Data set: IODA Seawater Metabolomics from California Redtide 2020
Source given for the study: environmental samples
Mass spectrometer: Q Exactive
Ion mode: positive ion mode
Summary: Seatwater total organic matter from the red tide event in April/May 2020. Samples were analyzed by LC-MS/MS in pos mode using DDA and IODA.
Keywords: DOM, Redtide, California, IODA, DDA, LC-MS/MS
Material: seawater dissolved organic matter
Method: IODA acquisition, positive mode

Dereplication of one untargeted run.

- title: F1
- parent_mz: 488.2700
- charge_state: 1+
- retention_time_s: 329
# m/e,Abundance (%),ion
84.0449,1,
84.0813,2,
86.0970,13,
87.0447,2,
89.0602,13,C4H9O2+
95.0496,1,
97.0653,1,
100.1125,49,
101.0601,4,
103.0758,4,C5H11O2+
109.0651,1,
113.0601,1,
116.0709,4,
117.0549,100,C5H9O3+
120.0810,2,
129.1025,2,
131.0706,2,
133.0860,7,
134.0812,5,
146.1176,16,
147.1017,3,
161.0809,10,C7H13O4+
162.0768,2,
182.1539,5,C11H20NO+
327.2649,2,
355.2593,7,
373.2703,2,
488.2719,6,C20H42NO12+ precursor
The ion is C20H42NO12+. Likely class: Carboxylic acids and derivatives.

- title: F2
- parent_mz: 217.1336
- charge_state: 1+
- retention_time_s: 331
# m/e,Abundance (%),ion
79.0548,4,
81.0705,2,
85.0290,2,
85.0653,6,C5H9O+
91.0547,2,
93.0703,4,C7H9+
97.0653,3,
105.0703,3,
107.0858,19,C8H11+
111.0443,2,
121.1013,7,
123.0806,3,
125.0598,5,
129.0700,4,
131.0856,3,
139.1117,2,
143.0491,4,
149.0961,15,
153.0546,3,
157.0649,7,C11H9O+ (C2H8N2 lost)
157.1012,2,
161.1073,100,C10H13N2+ (C3H4O lost)
167.1066,6,
172.0868,13,
182.1257,2,
185.0598,3,
190.0974,2,
217.1335,33,C13H17N2O+ precursor
The ion is C13H17N2O+.

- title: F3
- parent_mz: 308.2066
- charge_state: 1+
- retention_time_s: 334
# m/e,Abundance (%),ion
79.0548,11,C6H7+
83.0497,5,C5H7O+
85.0290,13,C4H5O2+
93.0704,14,C7H9+
95.0860,5,C7H11+
97.0652,12,C6H9O+
99.0445,6,C5H7O2+
101.0601,12,C5H9O2+
103.0394,8,C4H7O3+
105.0702,10,C8H9+
107.0859,67,C8H11+
111.0443,10,C6H7O2+
113.0600,18,C6H9O2+
115.0392,7,C5H7O3+
121.1014,33,
125.0599,6,C7H9O2+
125.0962,9,C8H13O+
129.0547,14,C6H9O3+
131.0856,10,
139.1117,40,C9H15O+
149.0961,80,
159.0652,24,C7H11O4+
167.1066,100,C10H15O2+
171.0651,10,
181.1222,5,C11H17O2+
199.1328,12,C11H19O3+
223.1327,12,C13H19O3+ (CH11NO3 lost)
241.1433,35,C13H21O4+ (CH9NO2 lost)
Ion C14H30NO6+, likely [M+NH4]+ of C14H26O6; structure open.

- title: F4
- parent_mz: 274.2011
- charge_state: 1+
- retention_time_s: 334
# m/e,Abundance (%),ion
93.0704,1,
97.0653,2,
99.0446,4,
100.1125,100,C6H14N+
107.0859,3,
108.0891,2,
109.0652,2,
111.0444,2,
113.0600,1,
123.0806,1,
129.0912,3,
133.1014,1,
146.1176,57,C7H16NO2+
149.0961,1,
150.0996,2,
161.0960,1,
165.0910,4,
167.0705,3,
168.1100,2,
179.1068,2,
193.1226,2,
197.1170,1,
207.1016,2,
221.1173,2,
225.1123,2,
239.1278,4,
257.1386,2,
274.2012,23,C14H28NO4+ precursor
The ion is C14H28NO4+.

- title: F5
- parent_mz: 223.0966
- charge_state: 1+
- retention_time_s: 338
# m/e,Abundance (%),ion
83.0497,27,C5H7O+
93.0704,23,C7H9+
105.0702,21,C8H9+
107.0859,47,C8H11+
119.0857,23,C9H11+
121.0651,20,C8H9O+
121.1014,60,
123.0806,20,C8H11O+
125.0599,22,C7H9O2+ (C5H6O2 lost)
125.0962,20,C8H13O+ (C4H2O3 lost)
131.0856,22,
135.0805,26,
135.1169,20,C10H15+ (C2O4 lost)
145.1011,33,
149.0598,19,C9H9O2+ (C3H6O2 lost)
149.0961,100,
153.0546,23,C8H9O3+ (C4H6O lost)
159.1168,36,
163.0751,22,C10H11O2+ (C2H4O2 lost)
163.1116,54,
165.0910,21,C10H13O2+ (C2H2O2 lost)
167.0703,26,C9H11O3+ (C3H4O lost)
167.1065,35,C10H15O2+ (C2O2 lost)
177.0910,66,C11H13O2+ (CH2O2 lost)
177.1271,35,
187.1118,23,
205.1222,79,
223.0959,33,C12H15O4+ precursor
The ion is C12H15O4+.

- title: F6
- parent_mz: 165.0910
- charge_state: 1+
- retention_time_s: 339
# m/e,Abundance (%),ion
79.0549,4,
81.0341,3,
81.0705,4,
91.0548,17,C7H7+ (C3H6O2 lost)
93.0704,6,C7H9+ (C3H4O2 lost)
95.0496,4,C6H7O+ (C4H6O lost)
95.0860,5,C7H11+ (C3H2O2 lost)
103.0547,1,
105.0703,10,C8H9+ (C2H4O2 lost)
107.0494,1,
107.0858,4,
109.0652,5,C7H9O+ (C3H4O lost)
109.1015,6,C8H13+ (C2O2 lost)
117.0702,5,C9H9+ (CH4O2 lost)
119.0496,1,
119.0858,45,C9H11+ (CH2O2 lost)
121.0647,2,
121.1014,4,
123.0443,2,
123.0807,11,C8H11O+ (C2H2O lost)
123.1169,1,
133.0650,1,
137.0599,4,C8H9O2+ (C2H4 lost)
137.0962,8,C9H13O+ (CO lost)
147.0805,100,C10H11O+ (H2O lost)
147.1168,3,
165.0910,45,C10H13O2+ precursor
The ion is C10H13O2+.

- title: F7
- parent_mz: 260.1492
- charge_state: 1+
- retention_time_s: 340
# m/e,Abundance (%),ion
86.0970,1,
90.0555,2,
91.0547,2,
99.0445,1,
109.1015,1,
113.0600,1,
119.0857,4,C9H11+
123.0806,1,
137.0597,2,
137.0960,1,
147.0804,43,C10H11O+
165.0910,100,C10H13O2+ (C2H9NO3 lost)
175.0753,4,
183.1016,5,C10H15O3+ (C2H7NO2 lost)
193.0859,29,C11H13O3+ (CH9NO2 lost)
207.1387,1,
211.0964,38,C11H15O4+ (CH7NO lost)
225.1121,17,C12H17O4+ (H2O + NH3 lost)
225.1461,3,
243.1231,2,
The ion is C12H22NO5+.

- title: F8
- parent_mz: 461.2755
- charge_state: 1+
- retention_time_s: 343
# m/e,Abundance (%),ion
79.0548,3,
84.0450,3,
84.0814,3,
86.0970,64,C5H12N+
95.0496,4,C6H7O+
98.0605,13,C5H8NO+
105.0703,4,
116.0708,3,
120.0810,32,C8H10N+
121.0649,4,
126.0551,5,C6H8NO2+
141.1022,89,C7H13N2O+
157.1336,9,C8H17N2O+
163.0752,4,C10H11O2+
164.0737,10,
169.0972,100,C8H13N2O2+
180.1019,81,C10H14NO2+
183.1493,68,C10H19N2O+
185.1288,7,C9H17N2O2+
191.1194,4,
211.1441,65,C11H19N2O2+
213.1239,5,C10H17N2O3+
251.1391,46,C13H19N2O3+
277.1576,7,
282.1812,28,C14H24N3O3+
316.1656,4,
348.1917,68,C18H26N3O4+
461.2773,55,C24H37N4O5+ precursor
Ion C24H37N4O5+, likely [M+H]+ of C24H36N4O5; structure open. Likely class: Polypeptides.
Candidates for C24H36N4O5 [M+H]+, with the chance of each: 0.10 COC(=O)C(Cc1ccccc1)NC(=O)C(C)NC(=O)C1CCCN1C(=O)C(N)CC(C)C (in silico); 0.05 CCC(C)C(N)C(=O)N1CCCC1C(=O)NC(C)C(=O)NC(Cc1ccccc1)C(=O)OC (in silico); 0.85 not listed

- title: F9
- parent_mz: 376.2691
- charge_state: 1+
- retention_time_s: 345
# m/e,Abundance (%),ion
79.0549,6,C6H7+
81.0705,14,C6H9+
86.0970,9,C5H12N+
90.0555,100,C3H8NO2+
91.0548,5,C7H7+
93.0704,9,C7H9+
95.0860,17,C7H11+
105.0703,5,C8H9+
107.0859,8,C8H11+
109.0651,4,
109.1015,14,C8H13+
119.0858,5,C9H11+
120.0810,9,C8H10N+
121.1014,8,
123.1169,5,C9H15+
131.0856,4,
133.1012,6,
135.1169,6,C10H15+
145.1011,5,
149.1326,4,
203.1223,5,
215.1795,7,C16H23+
233.1901,7,C16H25O+
251.2005,12,C16H27O2+
280.2271,14,C17H30NO2+ (C2H8O4 lost)
308.2220,11,C18H30NO3+ (CH8O3 lost)
322.2372,7,C19H32NO3+ (3 H2O lost)
340.2484,21,C19H34NO4+ (2 H2O lost)
Ion C19H38NO6+, likely [M+H]+ of C19H37NO6; structure open. Likely class: Carboxylic acids and derivatives.

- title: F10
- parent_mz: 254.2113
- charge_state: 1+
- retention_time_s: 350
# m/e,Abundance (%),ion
81.0705,3,
86.0605,3,
98.0605,5,C5H8NO+
101.0601,100,C5H9O2+
107.0858,3,
111.0444,3,
116.0710,4,C5H10NO2+
118.0865,83,C5H12NO2+
119.0858,3,
123.0807,3,
124.0758,4,
130.0865,9,C6H12NO2+
153.0548,5,
176.1171,4,
177.0915,3,
180.1002,3,
184.1333,13,C10H18NO2+ (C5H10 lost)
186.1489,52,C10H20NO2+ (C5H8 lost)
191.1062,3,
194.1151,4,
196.1057,3,
218.1266,3,
219.1011,5,
222.0769,4,
222.1119,12,
236.1317,8,
237.1120,7,
254.2114,92,C15H28NO2+ precursor
The ion is C15H28NO2+.

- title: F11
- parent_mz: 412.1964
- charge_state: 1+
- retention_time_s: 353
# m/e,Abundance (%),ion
86.0970,41,
93.0704,19,C7H9+
95.0496,19,C6H7O+
105.0702,16,C8H9+
107.0860,20,C8H11+
109.0651,24,C7H9O+
120.0811,24,
123.0807,20,C8H11O+
149.0961,18,
151.0755,18,C9H11O2+
253.1221,17,C17H17O2+
257.1169,24,
271.1330,21,C17H19O3+
285.1486,23,C18H21O3+
289.1437,20,C17H21O4+
299.1280,24,C18H19O4+
303.1593,17,C18H23O4+
313.1437,26,C19H21O4+ (CH9NO4 lost)
317.1384,35,C18H21O5+ (C2H9NO3 lost)
331.1541,48,C19H23O5+ (CH7NO3 lost)
335.1490,21,C18H23O6+ (C2H7NO2 lost)
345.1335,21,C19H21O6+ (CH9NO2 lost)
349.1648,37,C19H25O6+ (CH5NO2 lost)
359.1487,46,C20H23O6+ (2 H2O + NH3 lost)
359.1862,22,
363.1440,22,C19H23O7+ (CH7NO lost)
377.1596,100,C20H25O7+ (H2O + NH3 lost)
395.1708,65,C20H27O8+ (NH3 lost)
The ion is C20H30NO8+.

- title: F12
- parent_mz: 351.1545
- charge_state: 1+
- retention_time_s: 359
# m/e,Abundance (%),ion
95.0496,4,C6H7O+
107.0858,2,
109.0651,7,C7H9O+
109.1014,6,C8H13+
119.0857,2,
133.1012,2,
161.0959,2,
165.1273,7,C11H17O+
199.0872,5,C12H11N2O+
203.0821,7,C11H11N2O2+
217.0974,17,C12H13N2O2+
226.0862,4,
227.0816,7,
233.0932,4,
241.0974,15,C14H13N2O2+
242.0808,6,C14H12NO3+
244.0986,4,
245.0919,100,C13H13N2O3+
249.1137,4,
259.1079,14,C14H15N2O3+ (C3H8O3 lost)
269.0922,3,
270.0759,6,C15H12NO4+ (C2H11NO2 lost)
273.1234,11,C15H17N2O3+ (C2H6O3 lost)
287.1023,29,C15H15N2O4+ (C2H8O2 lost)
291.1331,19,
319.1285,32,C16H19N2O5+ (CH4O lost)
333.1699,2,
351.1518,29,C17H23N2O6+ precursor
The ion is C17H23N2O6+.
